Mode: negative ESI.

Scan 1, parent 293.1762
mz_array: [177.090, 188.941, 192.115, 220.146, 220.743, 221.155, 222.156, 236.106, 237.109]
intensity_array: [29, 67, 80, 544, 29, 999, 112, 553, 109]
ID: Ion formula C17H25O4-; adduct and structure open. It comes off at 4.4 min.
Fragment ions: 236.106 = C13H16O4-•; 221.155 = C14H21O2- (C3H4O2 lost); 220.146 = C14H20O2-•

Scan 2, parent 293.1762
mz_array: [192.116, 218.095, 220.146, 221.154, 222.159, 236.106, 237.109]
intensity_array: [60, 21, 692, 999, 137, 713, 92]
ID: Ion formula C17H25O4-; adduct and structure open. It comes off at 4.5 min.
Fragment ions: 236.106 = C13H16O4-•; 221.154 = C14H21O2- (C3H4O2 lost); 220.146 = C14H20O2-•

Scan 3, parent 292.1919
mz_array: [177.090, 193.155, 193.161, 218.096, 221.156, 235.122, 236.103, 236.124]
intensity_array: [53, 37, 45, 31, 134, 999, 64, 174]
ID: Ion C17H26NO3-, likely [M-H]- of C17H27NO3; structure open. It comes off at 4.9 min.
Fragment ions: 235.122 = C13H17NO3-•

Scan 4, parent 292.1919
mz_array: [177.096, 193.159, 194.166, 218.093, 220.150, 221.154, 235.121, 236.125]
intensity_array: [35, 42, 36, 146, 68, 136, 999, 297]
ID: Ion C17H26NO3-, likely [M-H]- of C17H27NO3; structure open. It comes off at 4.9 min.
Fragment ions: 235.121 = C13H17NO3-•; 221.154 = C14H21O2- (C3H5NO lost); 193.159 = C13H21O- (C4H5NO2 lost)

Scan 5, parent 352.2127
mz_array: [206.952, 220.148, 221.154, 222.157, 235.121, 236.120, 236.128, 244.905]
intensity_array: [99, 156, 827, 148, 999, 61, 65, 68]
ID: Ion C19H30NO5-, likely [M+CH3COO]- of C17H27NO3; structure open. Another ion of the same compound would help confirm this. It comes off at 4.9 min.
Fragment ions: 235.121 = C13H17NO3-•; 221.154 = C14H21O2- (C5H9NO3 lost); 220.148 = C14H20O2-•

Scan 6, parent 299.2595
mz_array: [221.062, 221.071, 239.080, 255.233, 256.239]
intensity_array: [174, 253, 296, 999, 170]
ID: Ion formula C18H35O3-; adduct and structure open. It comes off at 5.7 min.
Fragment ions: 255.233 = C16H31O2- (C2H4O lost)

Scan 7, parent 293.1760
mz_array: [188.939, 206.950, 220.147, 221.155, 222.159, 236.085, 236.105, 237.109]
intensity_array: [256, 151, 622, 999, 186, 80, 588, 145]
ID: Ion C17H25O4-, likely [M-H]- of C17H26O4; structure open. It comes off at 8.7 min.
Fragment ions: 236.105 = C13H16O4-•; 221.155 = C14H21O2- (C3H4O2 lost); 220.147 = C14H20O2-•
Structure candidates for C17H26O4 [M-H]-, most likely first: 0.33 CC(C)(C)C1=CC(O)(CCC(=O)O)C=C(C(C)(C)C)C1=O; 0.10 2-(3,5-ditert-butyl-4-hydroxyphenoxy)propanoic acid, CC(Oc1cc(C(C)(C)C)c(O)c(C(C)(C)C)c1)C(=O)O; 0.57 something else

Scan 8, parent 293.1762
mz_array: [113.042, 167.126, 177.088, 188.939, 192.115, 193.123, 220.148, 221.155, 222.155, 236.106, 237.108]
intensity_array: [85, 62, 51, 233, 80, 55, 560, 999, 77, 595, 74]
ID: Ion formula C17H25O4-; adduct and structure open. It comes off at 8.8 min.
Fragment ions: 236.106 = C13H16O4-•; 221.155 = C14H21O2- (C3H4O2 lost); 220.148 = C14H20O2-•; 193.123 = C12H17O2- (C5H8O2 lost)

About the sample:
Instrument: Bruker timsTOF
Run type: blank
Sample: month: no; site: no; year: no; fractiontype: no; material: Gametophyte of algae
Study: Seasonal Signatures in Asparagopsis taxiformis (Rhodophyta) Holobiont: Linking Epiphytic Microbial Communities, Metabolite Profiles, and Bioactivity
